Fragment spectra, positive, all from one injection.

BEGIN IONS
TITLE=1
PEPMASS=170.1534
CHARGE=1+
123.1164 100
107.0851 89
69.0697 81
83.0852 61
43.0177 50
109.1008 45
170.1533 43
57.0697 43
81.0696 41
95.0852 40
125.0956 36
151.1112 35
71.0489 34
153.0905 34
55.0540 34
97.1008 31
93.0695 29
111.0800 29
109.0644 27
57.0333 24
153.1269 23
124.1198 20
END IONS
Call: Peaks explained: 123.1164 C9H15+, 109.1008 C8H13+, 107.0851 C8H11+, 83.0852 C6H11+, 69.0697 C5H9+, 43.0177 C2H3O+. Ion C10H20NO+, likely [M+NH4]+ of C10H16O; structure open. Estimated probability 0.96. It comes off at 0.9 min.

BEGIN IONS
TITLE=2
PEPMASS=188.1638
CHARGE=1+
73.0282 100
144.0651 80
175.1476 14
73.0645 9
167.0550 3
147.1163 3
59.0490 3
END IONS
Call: Main product ions: 73.0645 C4H9O+, 73.0282 C3H5O2+. Ion formula C10H22NO2+; adduct and structure open. Estimated probability 0.98. It comes off at 0.9 min.

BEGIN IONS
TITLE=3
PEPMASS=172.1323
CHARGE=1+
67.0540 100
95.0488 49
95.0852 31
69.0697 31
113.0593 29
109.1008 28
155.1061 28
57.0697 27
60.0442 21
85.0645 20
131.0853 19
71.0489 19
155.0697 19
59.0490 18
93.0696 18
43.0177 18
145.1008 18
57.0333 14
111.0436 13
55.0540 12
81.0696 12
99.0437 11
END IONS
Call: Ion formula C9H18NO2+; adduct and structure open. Estimated probability 1.00. It comes off at 0.9 min.

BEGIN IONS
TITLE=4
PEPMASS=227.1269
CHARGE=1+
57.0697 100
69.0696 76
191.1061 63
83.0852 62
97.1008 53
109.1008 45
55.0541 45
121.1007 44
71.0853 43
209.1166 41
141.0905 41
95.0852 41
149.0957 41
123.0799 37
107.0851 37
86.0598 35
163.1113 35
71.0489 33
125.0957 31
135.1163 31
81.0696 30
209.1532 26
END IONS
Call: Main product ions: 191.1061 C12H15O2+, 83.0852 C6H11+, 69.0696 C5H9+, 57.0697 C4H9+. Ion C12H19O4+, likely [M+H]+ of C12H18O4; structure open. Estimated probability 0.94. It comes off at 0.9 min.

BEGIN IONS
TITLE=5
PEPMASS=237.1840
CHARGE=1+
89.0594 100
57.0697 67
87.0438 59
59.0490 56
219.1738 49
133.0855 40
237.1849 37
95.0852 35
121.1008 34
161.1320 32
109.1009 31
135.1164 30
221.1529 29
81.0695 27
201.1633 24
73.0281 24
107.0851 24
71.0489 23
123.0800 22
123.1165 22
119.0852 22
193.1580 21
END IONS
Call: Fragment formulas: 87.0438 C4H7O2+, 59.0490 C3H7O+, 57.0697 C4H9+. Ion C15H25O2+, likely [M+H]+ of C15H24O2; structure open. Estimated probability 0.99. It comes off at 0.9 min.

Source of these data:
Organism: Archangium primigenium
Acquired on: Orbitrap Fusion
Method: Orbitrap Fusion
Study: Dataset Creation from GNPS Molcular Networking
Keywords: Archangium
